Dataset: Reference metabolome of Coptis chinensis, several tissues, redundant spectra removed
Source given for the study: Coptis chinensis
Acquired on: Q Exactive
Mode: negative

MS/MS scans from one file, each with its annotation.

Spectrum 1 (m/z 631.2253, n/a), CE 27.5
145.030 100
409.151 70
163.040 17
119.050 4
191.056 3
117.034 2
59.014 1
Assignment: Composition C28H39O16-; not identified further. Confidence 0.99.
Peak assignments: 409.151 C20H25O9-; 163.040 C9H7O3-; 145.030 C9H5O2-; 119.050 C8H7O-

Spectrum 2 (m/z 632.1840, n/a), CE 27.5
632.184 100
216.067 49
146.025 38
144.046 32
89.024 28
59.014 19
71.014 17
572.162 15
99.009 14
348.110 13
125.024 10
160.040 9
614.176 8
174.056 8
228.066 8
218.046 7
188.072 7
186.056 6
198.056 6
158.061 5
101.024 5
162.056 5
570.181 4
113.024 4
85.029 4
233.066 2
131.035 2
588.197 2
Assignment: Composition C26H34NO17-; not identified further. Confidence 0.95.
Peak assignments: 632.184 C26H34NO17- precursor; 572.162 C24H30NO15- (loss of C2H4O2); 348.110 C17H18NO7-; 233.066 C9H13O7-; 228.066 C13H10NO3-; 218.046 C11H8NO4-; 216.067 C12H10NO3-; 198.056 C12H8NO2-; 188.072 C11H10NO2-; 186.056 C11H8NO2-; 174.056 C10H8NO2-; 162.056 C9H8NO2-; 160.040 C9H6NO2-; 158.061 C10H8NO-; 144.046 C9H6NO-; 131.035 C5H7O4-; 125.024 C6H5O3-; 113.024 C5H5O3-; 101.024 C4H5O3-; 99.009 C4H3O3-; 89.024 C3H5O3-; 85.029 C4H5O2-; 71.014 C3H3O2-; 59.014 C2H3O2-

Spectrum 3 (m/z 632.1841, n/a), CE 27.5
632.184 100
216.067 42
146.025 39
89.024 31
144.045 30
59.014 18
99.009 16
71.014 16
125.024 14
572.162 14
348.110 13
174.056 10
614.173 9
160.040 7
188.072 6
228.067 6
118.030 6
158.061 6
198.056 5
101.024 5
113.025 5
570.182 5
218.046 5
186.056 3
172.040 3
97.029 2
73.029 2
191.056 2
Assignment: Composition C26H34NO17-; not identified further. Confidence 0.95.
Peak assignments: 632.184 C26H34NO17- precursor; 614.173 C26H32NO16- (loss of H2O); 572.162 C24H30NO15- (loss of C2H4O2); 570.182 C25H32NO14- (loss of CH2O3); 348.110 C17H18NO7-; 228.067 C13H10NO3-; 218.046 C11H8NO4-; 216.067 C12H10NO3-; 198.056 C12H8NO2-; 191.056 C7H11O6-; 188.072 C11H10NO2-; 186.056 C11H8NO2-; 174.056 C10H8NO2-; 172.040 C10H6NO2-; 160.040 C9H6NO2-; 158.061 C10H8NO-; 144.045 C9H6NO-; 125.024 C6H5O3-; 118.030 C7H4NO-; 113.025 C5H5O3-; 101.024 C4H5O3-; 99.009 C4H3O3-; 97.029 C5H5O2-; 89.024 C3H5O3-; 73.029 C3H5O2-; 71.014 C3H3O2-; 59.014 C2H3O2-

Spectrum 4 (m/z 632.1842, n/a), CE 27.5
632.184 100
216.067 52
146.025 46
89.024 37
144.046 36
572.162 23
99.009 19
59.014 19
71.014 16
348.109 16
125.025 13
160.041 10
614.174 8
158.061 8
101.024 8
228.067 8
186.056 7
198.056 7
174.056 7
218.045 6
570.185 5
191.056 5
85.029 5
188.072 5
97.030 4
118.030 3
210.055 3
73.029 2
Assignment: Composition C26H34NO17-; not identified further. Confidence 0.95.
Peak assignments: 632.184 C26H34NO17- precursor; 614.174 C26H32NO16- (loss of H2O); 572.162 C24H30NO15- (loss of C2H4O2); 570.185 C25H32NO14- (loss of CH2O3); 348.109 C17H18NO7-; 228.067 C13H10NO3-; 218.045 C11H8NO4-; 216.067 C12H10NO3-; 210.055 C13H8NO2-; 198.056 C12H8NO2-; 191.056 C7H11O6-; 188.072 C11H10NO2-; 186.056 C11H8NO2-; 174.056 C10H8NO2-; 160.041 C9H6NO2-; 158.061 C10H8NO-; 144.046 C9H6NO-; 125.025 C6H5O3-; 118.030 C7H4NO-; 101.024 C4H5O3-; 99.009 C4H3O3-; 97.030 C5H5O2-; 89.024 C3H5O3-; 85.029 C4H5O2-; 73.029 C3H5O2-; 71.014 C3H3O2-; 59.014 C2H3O2-

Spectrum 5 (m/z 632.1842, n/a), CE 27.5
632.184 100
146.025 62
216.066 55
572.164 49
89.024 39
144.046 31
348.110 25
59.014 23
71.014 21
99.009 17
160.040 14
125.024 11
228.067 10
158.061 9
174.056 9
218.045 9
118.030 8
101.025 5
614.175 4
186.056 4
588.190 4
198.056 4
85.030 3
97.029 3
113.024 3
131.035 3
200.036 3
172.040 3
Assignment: Composition C26H34NO17-; not identified further. Confidence 0.95.
Peak assignments: 632.184 C26H34NO17- precursor; 614.175 C26H32NO16- (loss of H2O); 572.164 C24H30NO15- (loss of C2H4O2); 348.110 C17H18NO7-; 228.067 C13H10NO3-; 218.045 C11H8NO4-; 216.066 C12H10NO3-; 200.036 C11H6NO3-; 198.056 C12H8NO2-; 186.056 C11H8NO2-; 174.056 C10H8NO2-; 172.040 C10H6NO2-; 160.040 C9H6NO2-; 158.061 C10H8NO-; 144.046 C9H6NO-; 131.035 C5H7O4-; 125.024 C6H5O3-; 118.030 C7H4NO-; 113.024 C5H5O3-; 101.025 C4H5O3-; 99.009 C4H3O3-; 97.029 C5H5O2-; 89.024 C3H5O3-; 85.030 C4H5O2-; 71.014 C3H3O2-; 59.014 C2H3O2-

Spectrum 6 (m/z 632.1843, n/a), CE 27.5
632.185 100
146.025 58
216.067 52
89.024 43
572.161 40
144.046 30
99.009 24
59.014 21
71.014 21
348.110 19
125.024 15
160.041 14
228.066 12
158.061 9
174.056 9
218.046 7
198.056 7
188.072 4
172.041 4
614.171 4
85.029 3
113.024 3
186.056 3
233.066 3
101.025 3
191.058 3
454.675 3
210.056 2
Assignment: Composition C26H34NO17-; not identified further. Confidence 0.95.
Peak assignments: 632.185 C26H34NO17- precursor; 614.171 C26H32NO16- (loss of H2O); 572.161 C24H30NO15- (loss of C2H4O2); 348.110 C17H18NO7-; 233.066 C9H13O7-; 218.046 C11H8NO4-; 216.067 C12H10NO3-; 210.056 C13H8NO2-; 198.056 C12H8NO2-; 188.072 C11H10NO2-; 186.056 C11H8NO2-; 174.056 C10H8NO2-; 172.041 C10H6NO2-; 160.041 C9H6NO2-; 158.061 C10H8NO-; 144.046 C9H6NO-; 125.024 C6H5O3-; 113.024 C5H5O3-; 101.025 C4H5O3-; 99.009 C4H3O3-; 89.024 C3H5O3-; 85.029 C4H5O2-; 71.014 C3H3O2-; 59.014 C2H3O2-

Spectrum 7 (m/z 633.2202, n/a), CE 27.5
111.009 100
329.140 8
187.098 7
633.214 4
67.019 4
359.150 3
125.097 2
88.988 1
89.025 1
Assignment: Composition C31H37O14-; not identified further. Confidence 0.98.
Peak assignments: 633.214 C31H37O14- precursor; 329.140 C19H21O5-; 187.098 C9H15O4-; 111.009 C5H3O3-

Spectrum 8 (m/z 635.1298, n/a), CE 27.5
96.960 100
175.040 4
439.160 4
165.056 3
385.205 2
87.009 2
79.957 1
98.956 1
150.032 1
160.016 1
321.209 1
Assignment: Not annotated.
